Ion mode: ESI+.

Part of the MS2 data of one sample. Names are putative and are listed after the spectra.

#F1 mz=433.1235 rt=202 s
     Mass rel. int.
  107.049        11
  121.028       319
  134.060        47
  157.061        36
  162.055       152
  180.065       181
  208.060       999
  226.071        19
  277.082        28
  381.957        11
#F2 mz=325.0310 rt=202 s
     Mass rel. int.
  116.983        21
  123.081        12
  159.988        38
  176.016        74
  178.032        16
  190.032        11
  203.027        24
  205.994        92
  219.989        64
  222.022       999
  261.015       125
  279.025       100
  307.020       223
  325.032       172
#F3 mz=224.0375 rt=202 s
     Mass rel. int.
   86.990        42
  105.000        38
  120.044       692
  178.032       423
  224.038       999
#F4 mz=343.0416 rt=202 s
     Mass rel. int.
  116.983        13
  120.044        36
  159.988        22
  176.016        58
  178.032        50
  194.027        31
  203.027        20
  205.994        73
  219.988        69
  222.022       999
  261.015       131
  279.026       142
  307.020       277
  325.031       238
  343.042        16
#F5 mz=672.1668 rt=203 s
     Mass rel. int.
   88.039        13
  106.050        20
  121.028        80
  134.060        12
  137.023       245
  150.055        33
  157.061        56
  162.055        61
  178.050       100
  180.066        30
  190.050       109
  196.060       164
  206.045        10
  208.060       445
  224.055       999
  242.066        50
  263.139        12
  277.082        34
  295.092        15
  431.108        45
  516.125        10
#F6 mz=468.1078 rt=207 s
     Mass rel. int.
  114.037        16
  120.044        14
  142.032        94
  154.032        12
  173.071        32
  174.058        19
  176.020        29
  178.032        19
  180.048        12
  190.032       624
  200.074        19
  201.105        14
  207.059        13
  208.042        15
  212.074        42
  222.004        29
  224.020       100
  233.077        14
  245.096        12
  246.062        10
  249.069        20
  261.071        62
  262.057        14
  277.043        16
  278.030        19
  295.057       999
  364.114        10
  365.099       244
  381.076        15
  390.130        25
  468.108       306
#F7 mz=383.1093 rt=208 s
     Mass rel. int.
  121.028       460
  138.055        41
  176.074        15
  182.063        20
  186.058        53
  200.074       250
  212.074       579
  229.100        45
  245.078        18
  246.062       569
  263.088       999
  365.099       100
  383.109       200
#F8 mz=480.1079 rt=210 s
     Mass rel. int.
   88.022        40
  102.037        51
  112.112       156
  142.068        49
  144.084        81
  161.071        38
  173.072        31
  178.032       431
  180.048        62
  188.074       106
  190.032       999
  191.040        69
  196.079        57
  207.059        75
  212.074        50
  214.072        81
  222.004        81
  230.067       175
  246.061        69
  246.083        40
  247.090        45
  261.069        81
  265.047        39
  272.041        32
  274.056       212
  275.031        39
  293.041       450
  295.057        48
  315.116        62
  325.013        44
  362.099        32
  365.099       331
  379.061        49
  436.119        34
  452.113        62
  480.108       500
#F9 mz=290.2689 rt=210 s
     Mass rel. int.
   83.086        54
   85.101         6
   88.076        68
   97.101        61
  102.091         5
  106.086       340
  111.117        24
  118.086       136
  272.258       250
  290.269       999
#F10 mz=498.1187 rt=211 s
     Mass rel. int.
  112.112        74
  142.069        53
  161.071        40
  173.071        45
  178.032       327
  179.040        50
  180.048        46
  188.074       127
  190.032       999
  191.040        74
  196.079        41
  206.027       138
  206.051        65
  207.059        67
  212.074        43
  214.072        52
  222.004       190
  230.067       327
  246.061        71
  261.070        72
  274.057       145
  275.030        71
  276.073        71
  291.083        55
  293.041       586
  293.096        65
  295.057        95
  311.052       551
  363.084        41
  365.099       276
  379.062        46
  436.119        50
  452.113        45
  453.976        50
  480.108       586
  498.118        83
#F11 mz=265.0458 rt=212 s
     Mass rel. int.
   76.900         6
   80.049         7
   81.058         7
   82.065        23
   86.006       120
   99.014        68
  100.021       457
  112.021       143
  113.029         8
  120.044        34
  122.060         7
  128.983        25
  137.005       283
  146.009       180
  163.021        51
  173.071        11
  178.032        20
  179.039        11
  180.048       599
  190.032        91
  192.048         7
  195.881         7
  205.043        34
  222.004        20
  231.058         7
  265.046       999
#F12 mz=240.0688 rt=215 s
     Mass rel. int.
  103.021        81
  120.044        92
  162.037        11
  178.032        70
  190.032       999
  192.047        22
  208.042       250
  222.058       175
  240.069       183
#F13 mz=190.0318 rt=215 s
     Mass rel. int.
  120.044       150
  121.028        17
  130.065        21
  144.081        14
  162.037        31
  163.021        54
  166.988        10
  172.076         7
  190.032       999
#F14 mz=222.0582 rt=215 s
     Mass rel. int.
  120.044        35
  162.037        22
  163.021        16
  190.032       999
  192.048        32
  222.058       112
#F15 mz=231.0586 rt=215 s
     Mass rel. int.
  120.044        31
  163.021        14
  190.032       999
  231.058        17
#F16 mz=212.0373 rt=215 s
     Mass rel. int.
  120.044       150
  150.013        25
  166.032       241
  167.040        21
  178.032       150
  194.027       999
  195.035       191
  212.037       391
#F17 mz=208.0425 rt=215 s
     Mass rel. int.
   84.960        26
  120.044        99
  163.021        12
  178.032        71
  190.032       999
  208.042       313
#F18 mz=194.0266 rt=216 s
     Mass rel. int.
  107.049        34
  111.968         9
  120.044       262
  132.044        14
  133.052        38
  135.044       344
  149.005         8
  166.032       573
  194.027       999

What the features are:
F1 (433.1235): C20H21N2O9+; most likely C20H20N2O9 as [M+H]+. No structure assigned. Confidence 0.97.
Peak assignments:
- m/z 121.028 C7H5O2+
- m/z 134.060 C8H8NO+
- m/z 162.055 C9H8NO2+
- m/z 180.065 C9H10NO3+
- m/z 208.060 C10H10NO4+
Chance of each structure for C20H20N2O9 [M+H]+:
- O=C(NC(COC(=O)C(CO)NC(=O)c1ccccc1O)C(=O)O)c1ccccc1O (in silico): 0.20
- something else: 0.80
F2 (325.0310): C13H13N2O4S2+; most likely C13H12N2O4S2 as [M+H]+. No structure assigned. Confidence 0.99.
Peak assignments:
- m/z 176.016 C9H6NOS+ (C4H7NO3S lost)
- m/z 205.994 C6H8NO3S2+ (C7H5NO lost)
- m/z 219.989 C10H6NOS2+ (C3H7NO3 lost)
- m/z 222.022 C10H8NO3S+ (C3H5NOS lost)
- m/z 261.015 C12H9N2OS2+ (CH2O2 + H2O lost)
- m/z 279.025 C12H11N2O2S2+ (CH2O2 lost)
- m/z 307.020 C13H11N2O3S2+ (H2O lost)
- m/z 325.032 C13H13N2O4S2+ (precursor)
Chance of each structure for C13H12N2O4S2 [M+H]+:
- O=C(NC(CS)C(=O)O)c1csc(-c2ccccc2O)n1 (in silico): 0.18
- something else: 0.82
F3 (224.0375): [M+H]+ of C10H9NO3S: Dihydroaeruginoic acid, O=C(O)C1CSC(c2ccccc2O)=N1. Likely class: Carboxylic acids and derivatives.
Peak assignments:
- m/z 86.990 C3H3OS+ (C7H7NO2 lost)
- m/z 105.000 C3H5O2S+ (C7H5NO lost)
- m/z 120.044 C7H6NO+ (C3H4O2S lost)
- m/z 178.032 C9H8NOS+ (CH2O2 lost)
- m/z 224.038 C10H10NO3S+ (precursor)
Chance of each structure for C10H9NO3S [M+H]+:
- Dihydroaeruginoic acid, O=C(O)C1CSC(c2ccccc2O)=N1: 0.93
- something else: 0.07
F4 (343.0416): C13H15N2O5S2+; most likely C13H14N2O5S2 as [M+H]+. No structure assigned. Likely class: Carboxylic acids and derivatives.
Peak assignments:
- m/z 176.016 C9H6NOS+ (C4H9NO4S lost)
- m/z 178.032 C9H8NOS+ (C4H7NO4S lost)
- m/z 205.994 C6H8NO3S2+ (C7H7NO2 lost)
- m/z 219.988 C10H6NOS2+ (C3H9NO4 lost)
- m/z 222.022 C10H8NO3S+ (C3H7NO2S lost)
- m/z 261.015 C12H9N2OS2+ (CH6O4 lost)
- m/z 279.026 C12H11N2O2S2+ (CH2O2 + H2O lost)
- m/z 307.020 C13H11N2O3S2+ (2 H2O lost)
- m/z 325.031 C13H13N2O4S2+ (H2O lost)
- m/z 343.042 C13H15N2O5S2+ (precursor)
F5 (672.1668): C30H30N3O15+; most likely C30H29N3O15 as [M+H]+. No structure assigned. Likely class: Carboxylic acids and derivatives.
Peak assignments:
- m/z 121.028 C7H5O2+
- m/z 137.023 C7H5O3+
- m/z 157.061 C6H9N2O3+
- m/z 162.055 C9H8NO2+
- m/z 178.050 C9H8NO3+
- m/z 190.050 C10H8NO3+
- m/z 196.060 C9H10NO4+
- m/z 208.060 C10H10NO4+
- m/z 224.055 C10H10NO5+
- m/z 242.066 C10H12NO6+
- m/z 431.108 C20H19N2O9+
Chance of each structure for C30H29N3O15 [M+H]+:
- O=C(NC1COC(=O)C(NC(=O)c2cccc(O)c2O)COC(=O)C(NC(O)c2cccc(O)c2O)COC1=O)c1cccc(O)c1O: 0.10
- O=C(NC(CO)C(=O)OCC(NC(=O)c1cccc(O)c1O)C(=O)OCC(NC(=O)c1cccc(O)c1O)C(=O)O)c1ccccc1O (in silico): 0.06
- O=C(NC(COC(=O)C(CO)NC(=O)c1cccc(O)c1O)C(=O)OCC(NC(=O)c1cccc(O)c1O)C(=O)O)c1ccccc1O (in silico): 0.04
- something else: 0.80
F6 (468.1078): C20H26N3O4S3+; most likely C20H25N3O4S3 as [M+H]+. No structure assigned. Likely class: Carboxylic acids and derivatives. Confidence 0.93.
Peak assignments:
- m/z 142.032 C6H8NOS+
- m/z 190.032 C10H8NOS+
- m/z 212.074 C10H14NO2S+
- m/z 224.020 C10H10NOS2+
- m/z 261.071 C10H17N2O2S2+
- m/z 295.057 C13H15N2O2S2+ (C7H11NO2S lost)
- m/z 365.099 C17H21N2O3S2+ (C3H5NOS lost)
- m/z 468.108 C20H26N3O4S3+ (precursor)
Chance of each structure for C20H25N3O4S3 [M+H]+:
- CC(C)(C1=NC(C(=O)O)CS1)C(O)C1CSC(C2CSC(c3ccccc3O)=N2)N1 (in silico): 0.13
- CC(C1=NC(C)(C(=O)O)CS1)C(O)C1CSC(C2CSC(c3ccccc3O)=N2)N1 (in silico): 0.06
- COC(=O)C1(C)CSC(CC(O)C2CSC(C3CSC(c4ccccc4O)=N3)N2)=N1 (in silico): 0.04
- something else: 0.77
F7 (383.1093): C17H23N2O4S2+; most likely C17H22N2O4S2 as [M+H]+. No structure assigned. Confidence 0.92.
Peak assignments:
- m/z 121.028 C7H5O2+
- m/z 138.055 C7H8NO2+
- m/z 186.058 C8H12NO2S+ (C9H11NO2S lost)
- m/z 200.074 C9H14NO2S+ (C8H9NO2S lost)
- m/z 212.074 C10H14NO2S+ (C7H9NO2S lost)
- m/z 229.100 C10H17N2O2S+ (C7H6O2S lost)
- m/z 246.062 C10H16NO2S2+ (C7H7NO2 lost)
- m/z 263.088 C10H19N2O2S2+ (C7H4O2 lost)
- m/z 365.099 C17H21N2O3S2+ (H2O lost)
- m/z 383.109 C17H23N2O4S2+ (precursor)
F8 (480.1079): C21H26N3O4S3+; most likely C21H25N3O4S3 as [M+H]+. No structure assigned. Likely class: Carboxylic acids and derivatives.
Peak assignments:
- m/z 88.022 C3H6NS+
- m/z 102.037 C4H8NS+
- m/z 112.112 C7H14N+
- m/z 142.068 C7H12NS+
- m/z 144.084 C7H14NS+
- m/z 178.032 C9H8NOS+
- m/z 180.048 C9H10NOS+
- m/z 188.074 C8H14NO2S+
- m/z 190.032 C10H8NOS+
- m/z 196.079 C10H14NOS+
- m/z 207.059 C10H11N2OS+
- m/z 212.074 C10H14NO2S+
- m/z 214.072 C10H16NS2+
- m/z 222.004 C10H8NOS2+
- m/z 230.067 C10H16NOS2+
- m/z 246.061 C10H16NO2S2+
- m/z 247.090 C13H15N2OS+
- m/z 274.056 C11H16NO3S2+
- m/z 293.041 C13H13N2O2S2+ (C8H13NO2S lost)
- m/z 295.057 C13H15N2O2S2+ (C8H11NO2S lost)
- m/z 315.116 C17H19N2O2S+ (C4H7NO2S2 lost)
- m/z 325.013 C13H13N2O2S3+ (C8H13NO2 lost)
- m/z 365.099 C17H21N2O3S2+ (C4H5NOS lost)
- m/z 379.061 C17H19N2O2S3+ (C4H7NO2 lost)
- m/z 452.113 C20H26N3O3S3+ (CO lost)
- m/z 480.108 C21H26N3O4S3+ (precursor)
F9 (290.2689): C16H36NO3+; most likely C16H35NO3 as [M+H]+. No structure assigned. Likely class: Organonitrogen compounds. Confidence 0.97.
Peak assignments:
- m/z 83.086 C6H11+
- m/z 88.076 C4H10NO+
- m/z 97.101 C7H13+ (C9H23NO3 lost)
- m/z 106.086 C4H12NO2+ (C12H24O lost)
- m/z 111.117 C8H15+ (C8H21NO3 lost)
- m/z 118.086 C5H12NO2+ (C11H24O lost)
- m/z 272.258 C16H34NO2+ (H2O lost)
- m/z 290.269 C16H36NO3+ (precursor)
F10 (498.1187): C21H28N3O5S3+; most likely C21H27N3O5S3 as [M+H]+. No structure assigned. Likely class: Carboxylic acids and derivatives.
Peak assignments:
- m/z 112.112 C7H14N+
- m/z 142.069 C7H12NS+
- m/z 173.071 C10H9N2O+
- m/z 178.032 C9H8NOS+
- m/z 180.048 C9H10NOS+
- m/z 188.074 C8H14NO2S+
- m/z 190.032 C10H8NOS+
- m/z 196.079 C10H14NOS+
- m/z 206.027 C10H8NO2S+
- m/z 207.059 C10H11N2OS+
- m/z 212.074 C10H14NO2S+
- m/z 214.072 C10H16NS2+
- m/z 222.004 C10H8NOS2+
- m/z 230.067 C10H16NOS2+
- m/z 246.061 C10H16NO2S2+
- m/z 274.057 C11H16NO3S2+
- m/z 275.030 C13H11N2OS2+
- m/z 276.073 C11H18NO3S2+
- m/z 293.041 C13H13N2O2S2+
- m/z 293.096 C14H17N2O3S+
- m/z 295.057 C13H15N2O2S2+
- m/z 311.052 C13H15N2O3S2+ (C8H13NO2S lost)
- m/z 363.084 C17H19N2O3S2+ (C4H9NO2S lost)
- m/z 365.099 C17H21N2O3S2+ (C4H7NO2S lost)
- m/z 379.062 C17H19N2O2S3+ (C4H9NO3 lost)
- m/z 436.119 C20H26N3O2S3+ (CH2O3 lost)
- m/z 452.113 C20H26N3O3S3+ (CH2O2 lost)
- m/z 480.108 C21H26N3O4S3+ (H2O lost)
- m/z 498.118 C21H28N3O5S3+ (precursor)
F11 (265.0458): C12H13N2OS2+; most likely C12H12N2OS2 as [M+H]+. No structure assigned. Likely class: Phenols. Confidence 0.98.
Peak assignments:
- m/z 86.006 C3H4NS+ (C9H9NOS lost)
- m/z 100.021 C4H6NS+ (C8H7NOS lost)
- m/z 112.021 C5H6NS+ (C7H7NOS lost)
- m/z 120.044 C7H6NO+ (C5H7NS2 lost)
- m/z 128.983 C5H5S2+ (C7H8N2O lost)
- m/z 137.005 C7H5OS+ (C5H8N2S lost)
- m/z 146.009 C5H8NS2+ (C7H5NO lost)
- m/z 163.021 C9H7OS+ (C3H6N2S lost)
- m/z 180.048 C9H10NOS+ (C3H3NS lost)
- m/z 190.032 C10H8NOS+ (C2H5NS lost)
- m/z 205.043 C10H9N2OS+ (C2H4S lost)
- m/z 265.046 C12H13N2OS2+ (precursor)
Chance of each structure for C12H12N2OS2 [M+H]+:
- Oc1ccccc1C1=NC(C2N=CCS2)CS1 (in silico): 0.15
- something else: 0.85
F12 (240.0688): C11H14NO3S+; most likely C11H13NO3S as [M+H]+. No structure assigned. Confidence 0.97.
Peak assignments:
- m/z 103.021 C4H7OS+ (C7H7NO2 lost)
- m/z 120.044 C7H6NO+ (C4H8O2S lost)
- m/z 178.032 C9H8NOS+ (C2H6O2 lost)
- m/z 190.032 C10H8NOS+ (CH6O2 lost)
- m/z 208.042 C10H10NO2S+ (CH4O lost)
- m/z 222.058 C11H12NO2S+ (H2O lost)
- m/z 240.069 C11H14NO3S+ (precursor)
Chance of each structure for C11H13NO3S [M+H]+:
- COC(O)C1CSC(c2ccccc2O)=N1 (in silico): 0.09
- COCC1(O)CSC(c2ccccc2O)=N1 (in silico): 0.04
- COC1(CO)CSC(c2ccccc2O)=N1 (in silico): 0.03
- COC1SC(c2ccccc2O)=NC1CO (in silico): 0.03
- something else: 0.81
F13 (190.0318): The ion is C10H8NOS+. Possibly formed in the source. Confidence 0.97.
Peak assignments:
- m/z 120.044 C7H6NO+ (C3H2S lost)
- m/z 130.065 C9H8N+ (COS lost)
- m/z 162.037 C9H8NS+ (CO lost)
- m/z 163.021 C9H7OS+ (HCN lost)
- m/z 190.032 C10H8NOS+ (precursor)
F14 (222.0582): The ion is C11H12NO2S+. Confidence 1.00.
Peak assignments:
- m/z 190.032 C10H8NOS+ (CH4O lost)
- m/z 222.058 C11H12NO2S+ (precursor)
F15 (231.0586): The ion is C12H11N2OS+.
Peak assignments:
- m/z 190.032 C10H8NOS+ (C2H3N lost)
- m/z 231.058 C12H11N2OS+ (precursor)
F16 (212.0373): C9H10NO3S+; most likely C9H9NO3S as [M+H]+. No structure assigned.
Peak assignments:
- m/z 120.044 C7H6NO+ (C2H4O2S lost)
- m/z 166.032 C8H8NOS+ (CH2O2 lost)
- m/z 194.027 C9H8NO2S+ (H2O lost)
- m/z 195.035 C9H9NO2S+•
- m/z 212.037 C9H10NO3S+ (precursor)
F17 (208.0425): C10H10NO2S+; most likely C10H9NO2S as [M+H]+. No structure assigned. Likely class: Azoles.
Peak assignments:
- m/z 120.044 C7H6NO+ (C3H4OS lost)
- m/z 178.032 C9H8NOS+ (CH2O lost)
- m/z 190.032 C10H8NOS+ (H2O lost)
- m/z 208.042 C10H10NO2S+ (precursor)
Chance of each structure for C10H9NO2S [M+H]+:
- Aeruginol, OCc1csc(-c2ccccc2O)n1: 0.25
- 4-[4-(hydroxymethyl)-1,3-thiazol-2-yl]phenol, OCc1csc(-c2ccc(O)cc2)n1: 0.10
- something else: 0.65
F18 (194.0266): The ion is C9H8NO2S+. Confidence 1.00.
Peak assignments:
- m/z 107.049 C7H7O+ (C2HNOS lost)
- m/z 120.044 C7H6NO+ (C2H2OS lost)
- m/z 135.044 C8H7O2+ (CHNS lost)
- m/z 166.032 C8H8NOS+ (CO lost)
- m/z 194.027 C9H8NO2S+ (precursor)
